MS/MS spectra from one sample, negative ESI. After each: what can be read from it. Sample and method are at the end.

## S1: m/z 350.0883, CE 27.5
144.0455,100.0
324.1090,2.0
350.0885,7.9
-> C16H16NO8-; most likely C16H17NO8 as [M-H]-. No structure assigned.
Candidates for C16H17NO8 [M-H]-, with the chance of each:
O=C(O)c1cc(=O)n(C2OC(CO)C(O)C(O)C2O)c2ccccc12 (in silico) (0.10)
O=C(O)c1cc(OC2OC(CO)C(O)C(O)C2O)nc2ccccc12 (in silico) (0.03)
none of these (0.87)
Peak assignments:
m/z 144.0455 C9H6NO-
m/z 350.0885 C16H16NO8- (precursor)

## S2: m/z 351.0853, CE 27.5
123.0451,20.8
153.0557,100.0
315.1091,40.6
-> C14H20ClO8-; most likely C14H20O8 as [M+Cl]-. No structure assigned.
Candidates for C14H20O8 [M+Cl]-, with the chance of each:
2-Hydroxy-4-(2-hydroxyethyl)phenyl-beta-D-glucopyranoside, OCCc1ccc(OC2OC(CO)C(O)C(O)C2O)c(O)c1 (0.19)
Cimidahurinine, OCCc1ccc(O)c(OC2OC(CO)C(O)C(O)C2O)c1 (0.06)
Hydroxytyrosol 1-O-glucoside, OCC1OC(OCCc2ccc(O)c(O)c2)C(O)C(O)C1O (0.06)
OCCc1ccc(OC2C(O)OC(CO)C(O)C2O)c(O)c1 (0.03)
Grevilloside G, OCCc1cc(O)cc(OC2OC(CO)C(O)C(O)C2O)c1 (0.03)
none of these (0.63)
Peak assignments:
m/z 123.0451 C7H7O2-
m/z 153.0557 C8H9O3-
m/z 315.1091 C14H19O8-

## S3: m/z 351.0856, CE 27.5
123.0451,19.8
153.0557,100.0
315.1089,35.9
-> C14H20ClO8-; most likely C14H20O8 as [M+Cl]-. No structure assigned.
Candidates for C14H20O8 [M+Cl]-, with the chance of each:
2-Hydroxy-4-(2-hydroxyethyl)phenyl-beta-D-glucopyranoside, OCCc1ccc(OC2OC(CO)C(O)C(O)C2O)c(O)c1 (0.19)
Cimidahurinine, OCCc1ccc(O)c(OC2OC(CO)C(O)C(O)C2O)c1 (0.06)
Hydroxytyrosol 1-O-glucoside, OCC1OC(OCCc2ccc(O)c(O)c2)C(O)C(O)C1O (0.06)
OCCc1ccc(OC2C(O)OC(CO)C(O)C2O)c(O)c1 (0.03)
Grevilloside G, OCCc1cc(O)cc(OC2OC(CO)C(O)C(O)C2O)c1 (0.03)
none of these (0.63)
Peak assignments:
m/z 123.0451 C7H7O2-
m/z 153.0557 C8H9O3-
m/z 315.1089 C14H19O8-

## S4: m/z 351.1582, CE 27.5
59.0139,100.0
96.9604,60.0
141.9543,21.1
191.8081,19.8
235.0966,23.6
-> Unassigned.

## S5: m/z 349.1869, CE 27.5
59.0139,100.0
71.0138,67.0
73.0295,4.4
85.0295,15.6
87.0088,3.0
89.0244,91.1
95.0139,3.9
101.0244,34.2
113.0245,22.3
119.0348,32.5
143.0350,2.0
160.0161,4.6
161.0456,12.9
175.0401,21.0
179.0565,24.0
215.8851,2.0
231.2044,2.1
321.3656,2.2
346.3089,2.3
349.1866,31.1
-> The ion is C16H29O8-.
Peak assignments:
m/z 59.0139 C2H3O2-
m/z 71.0138 C3H3O2-
m/z 73.0295 C3H5O2-
m/z 85.0295 C4H5O2-
m/z 89.0244 C3H5O3-
m/z 101.0244 C4H5O3-
m/z 113.0245 C5H5O3-
m/z 119.0348 C4H7O4-
m/z 161.0456 C6H9O5-
m/z 175.0401 C10H7O3-
m/z 179.0565 C6H11O6-
m/z 349.1866 C16H29O8- (precursor)

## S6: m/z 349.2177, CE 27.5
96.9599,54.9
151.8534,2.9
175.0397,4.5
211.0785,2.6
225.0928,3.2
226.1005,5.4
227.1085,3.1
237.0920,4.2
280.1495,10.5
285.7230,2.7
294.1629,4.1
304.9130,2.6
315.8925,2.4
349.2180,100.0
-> No annotation.

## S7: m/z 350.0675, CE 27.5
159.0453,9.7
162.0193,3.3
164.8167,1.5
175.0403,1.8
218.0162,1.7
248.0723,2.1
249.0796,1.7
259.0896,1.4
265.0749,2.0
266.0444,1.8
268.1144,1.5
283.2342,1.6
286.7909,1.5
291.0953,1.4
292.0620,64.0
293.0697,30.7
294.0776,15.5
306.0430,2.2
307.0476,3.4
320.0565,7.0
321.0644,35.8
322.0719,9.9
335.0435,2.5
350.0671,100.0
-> The ion is C19H12NO6-.
Peak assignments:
m/z 159.0453 C10H7O2-
m/z 292.0620 C17H10NO4-
m/z 293.0697 C17H11NO4-•
m/z 294.0776 C17H12NO4-
m/z 320.0565 C18H10NO5-
m/z 321.0644 C18H11NO5-•
m/z 322.0719 C18H12NO5-
m/z 350.0671 C19H12NO6- (precursor)

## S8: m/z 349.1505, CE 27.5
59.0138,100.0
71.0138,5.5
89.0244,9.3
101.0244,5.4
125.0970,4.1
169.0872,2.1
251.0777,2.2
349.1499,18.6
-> The ion is C15H25O9-.
Peak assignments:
m/z 59.0138 C2H3O2-
m/z 71.0138 C3H3O2-
m/z 89.0244 C3H5O3-
m/z 101.0244 C4H5O3-
m/z 125.0970 C8H13O-
m/z 349.1499 C15H25O9- (precursor)

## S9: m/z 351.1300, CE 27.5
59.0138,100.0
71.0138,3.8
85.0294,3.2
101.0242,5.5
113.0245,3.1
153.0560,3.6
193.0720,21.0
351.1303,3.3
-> C14H23O10-; most likely C14H24O10 as [M-H]-. No structure assigned.
Peak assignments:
m/z 59.0138 C2H3O2-
m/z 101.0242 C4H5O3-
m/z 193.0720 C7H13O6-
m/z 351.1303 C14H23O10- (precursor)

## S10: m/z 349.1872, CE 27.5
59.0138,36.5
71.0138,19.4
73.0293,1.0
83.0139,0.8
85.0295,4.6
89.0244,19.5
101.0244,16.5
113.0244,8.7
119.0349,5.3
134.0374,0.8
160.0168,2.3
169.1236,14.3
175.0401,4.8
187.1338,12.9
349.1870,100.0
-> C16H29O8-; most likely C16H30O8 as [M-H]-. No structure assigned.
Peak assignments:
m/z 59.0138 C2H3O2-
m/z 71.0138 C3H3O2-
m/z 85.0295 C4H5O2-
m/z 89.0244 C3H5O3-
m/z 101.0244 C4H5O3-
m/z 113.0244 C5H5O3-
m/z 119.0349 C4H7O4-
m/z 169.1236 C10H17O2-
m/z 175.0401 C10H7O3-
m/z 187.1338 C10H19O3-
m/z 349.1870 C16H29O8- (precursor)

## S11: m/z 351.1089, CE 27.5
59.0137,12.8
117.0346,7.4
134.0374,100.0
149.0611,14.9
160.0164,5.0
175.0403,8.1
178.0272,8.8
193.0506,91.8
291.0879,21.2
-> The ion is C17H19O8-.
Peak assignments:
m/z 59.0137 C2H3O2-
m/z 117.0346 C8H5O-
m/z 134.0374 C8H6O2-•
m/z 149.0611 C9H9O2-
m/z 175.0403 C10H7O3-
m/z 193.0506 C10H9O4-
m/z 291.0879 C15H15O6-

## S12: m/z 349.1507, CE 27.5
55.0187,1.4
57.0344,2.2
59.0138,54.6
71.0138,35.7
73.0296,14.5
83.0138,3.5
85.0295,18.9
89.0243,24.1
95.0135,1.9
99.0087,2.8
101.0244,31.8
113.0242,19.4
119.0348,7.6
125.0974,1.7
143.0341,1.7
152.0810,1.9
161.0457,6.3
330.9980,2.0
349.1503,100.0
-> The ion is C15H25O9-.
Peak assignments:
m/z 57.0344 C3H5O-
m/z 59.0138 C2H3O2-
m/z 71.0138 C3H3O2-
m/z 73.0296 C3H5O2-
m/z 83.0138 C4H3O2-
m/z 85.0295 C4H5O2-
m/z 89.0243 C3H5O3-
m/z 99.0087 C4H3O3-
m/z 101.0244 C4H5O3-
m/z 113.0242 C5H5O3-
m/z 119.0348 C4H7O4-
m/z 161.0457 C6H9O5-
m/z 349.1503 C15H25O9- (precursor)

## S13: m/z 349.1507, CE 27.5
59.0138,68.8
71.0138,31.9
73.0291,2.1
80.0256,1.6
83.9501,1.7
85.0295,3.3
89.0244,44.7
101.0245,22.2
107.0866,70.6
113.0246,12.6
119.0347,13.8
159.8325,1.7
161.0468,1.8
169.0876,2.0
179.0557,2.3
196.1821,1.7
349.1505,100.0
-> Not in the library, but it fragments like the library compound (CC1=C(COC2OC(CO)C(O)C(O)C2O)C(C(CO)C(=O)O)CC1) offset by -12.0000 = -C. (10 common, 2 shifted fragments) So [M-H]- of C15H26O9. The formula is firmer than the structure. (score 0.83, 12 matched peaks).
Peak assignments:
m/z 59.0138 C2H3O2-
m/z 71.0138 C3H3O2-
m/z 73.0291 C3H5O2-
m/z 85.0295 C4H5O2-
m/z 89.0244 C3H5O3-
m/z 101.0245 C4H5O3-
m/z 107.0866 C8H11-
m/z 113.0246 C5H5O3-
m/z 119.0347 C4H7O4-
m/z 169.0876 C9H13O3-
m/z 179.0557 C6H11O6-
m/z 349.1505 C15H25O9- (precursor)

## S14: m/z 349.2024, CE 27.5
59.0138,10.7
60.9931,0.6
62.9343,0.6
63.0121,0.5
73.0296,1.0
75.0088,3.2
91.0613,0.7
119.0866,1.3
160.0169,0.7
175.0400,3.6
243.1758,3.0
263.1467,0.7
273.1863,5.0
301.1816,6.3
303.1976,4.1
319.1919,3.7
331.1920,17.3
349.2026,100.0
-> The ion is C20H29O5-. Class: Prenol lipids.
Peak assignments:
m/z 59.0138 C2H3O2-
m/z 73.0296 C3H5O2-
m/z 75.0088 C2H3O3-
m/z 119.0866 C9H11-
m/z 175.0400 C10H7O3-
m/z 243.1758 C17H23O-
m/z 273.1863 C18H25O2-
m/z 301.1816 C19H25O3-
m/z 303.1976 C19H27O3-
m/z 319.1919 C19H27O4-
m/z 331.1920 C20H27O4-
m/z 349.2026 C20H29O5- (precursor)

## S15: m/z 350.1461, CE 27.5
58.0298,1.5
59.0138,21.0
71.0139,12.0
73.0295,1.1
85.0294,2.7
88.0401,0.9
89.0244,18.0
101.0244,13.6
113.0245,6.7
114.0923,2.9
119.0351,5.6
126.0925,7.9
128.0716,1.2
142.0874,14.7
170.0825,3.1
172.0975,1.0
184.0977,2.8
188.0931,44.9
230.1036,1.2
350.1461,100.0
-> C14H24NO9-; most likely C14H25NO9 as [M-H]-. No structure assigned.
Peak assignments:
m/z 59.0138 C2H3O2-
m/z 71.0139 C3H3O2-
m/z 85.0294 C4H5O2-
m/z 89.0244 C3H5O3-
m/z 101.0244 C4H5O3-
m/z 113.0245 C5H5O3-
m/z 114.0923 C6H12NO-
m/z 119.0351 C4H7O4-
m/z 126.0925 C7H12NO-
m/z 142.0874 C7H12NO2-
m/z 170.0825 C8H12NO3-
m/z 184.0977 C9H14NO3-
m/z 188.0931 C8H14NO4-
m/z 350.1461 C14H24NO9- (precursor)

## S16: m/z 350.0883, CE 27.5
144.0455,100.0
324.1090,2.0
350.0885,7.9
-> C16H16NO8-; most likely C16H17NO8 as [M-H]-. No structure assigned.
Candidates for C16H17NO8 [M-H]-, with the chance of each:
O=C(O)c1cc(=O)n(C2OC(CO)C(O)C(O)C2O)c2ccccc12 (in silico) (0.10)
O=C(O)c1cc(OC2OC(CO)C(O)C(O)C2O)nc2ccccc12 (in silico) (0.03)
none of these (0.87)
Peak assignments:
m/z 144.0455 C9H6NO-
m/z 350.0885 C16H16NO8- (precursor)

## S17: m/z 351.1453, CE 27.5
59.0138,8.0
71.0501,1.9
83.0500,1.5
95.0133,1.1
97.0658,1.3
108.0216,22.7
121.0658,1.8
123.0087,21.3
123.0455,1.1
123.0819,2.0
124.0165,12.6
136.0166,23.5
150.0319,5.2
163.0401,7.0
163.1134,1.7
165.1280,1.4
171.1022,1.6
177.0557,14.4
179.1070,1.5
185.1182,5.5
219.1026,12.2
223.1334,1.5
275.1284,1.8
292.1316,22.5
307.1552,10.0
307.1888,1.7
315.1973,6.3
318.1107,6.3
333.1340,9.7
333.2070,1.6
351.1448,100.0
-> C18H23O7-; most likely C18H24O7 as [M-H]-. No structure assigned.
Peak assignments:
m/z 59.0138 C2H3O2-
m/z 71.0501 C4H7O-
m/z 83.0500 C5H7O-
m/z 95.0133 C5H3O2-
m/z 97.0658 C6H9O-
m/z 108.0216 C6H4O2-•
m/z 121.0658 C8H9O-
m/z 123.0455 C7H7O2-
m/z 123.0819 C8H11O-
m/z 124.0165 C6H4O3-•
m/z 136.0166 C7H4O3-•
m/z 150.0319 C8H6O3-•
m/z 163.0401 C9H7O3-
m/z 163.1134 C11H15O-
m/z 165.1280 C11H17O-
m/z 171.1022 C9H15O3-
m/z 177.0557 C10H9O3-
m/z 179.1070 C11H15O2-
m/z 185.1182 C10H17O3-
m/z 219.1026 C13H15O3-
m/z 223.1334 C13H19O3-
m/z 275.1284 C16H19O4-
m/z 292.1316 C16H20O5-•
m/z 307.1552 C17H23O5-
m/z 318.1107 C17H18O6-•
m/z 333.1340 C18H21O6-
m/z 351.1448 C18H23O7- (precursor)

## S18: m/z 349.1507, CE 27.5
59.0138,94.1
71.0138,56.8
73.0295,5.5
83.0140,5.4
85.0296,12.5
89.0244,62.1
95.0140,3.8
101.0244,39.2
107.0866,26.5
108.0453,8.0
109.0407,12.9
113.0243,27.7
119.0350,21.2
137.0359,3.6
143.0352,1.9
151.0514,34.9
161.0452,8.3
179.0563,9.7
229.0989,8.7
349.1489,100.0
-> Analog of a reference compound (CC1=C(COC2OC(CO)C(O)C(O)C2O)C(C(CO)C(=O)O)CC1); mass difference -12.0000, -C. 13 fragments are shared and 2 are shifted. Likely C15H26O9, observed as [M-H]-. Treat the relationship as a lead only. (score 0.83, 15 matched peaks).
Peak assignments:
m/z 59.0138 C2H3O2-
m/z 71.0138 C3H3O2-
m/z 73.0295 C3H5O2-
m/z 83.0140 C4H3O2-
m/z 85.0296 C4H5O2-
m/z 89.0244 C3H5O3-
m/z 95.0140 C5H3O2-
m/z 101.0244 C4H5O3-
m/z 107.0866 C8H11-
m/z 113.0243 C5H5O3-
m/z 119.0350 C4H7O4-
m/z 143.0352 C6H7O4-
m/z 161.0452 C6H9O5-
m/z 179.0563 C6H11O6-
m/z 349.1489 C15H25O9- (precursor)

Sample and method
Species named by the depositors: Coptis chinensis
Mass spectrometer: Q Exactive
Project: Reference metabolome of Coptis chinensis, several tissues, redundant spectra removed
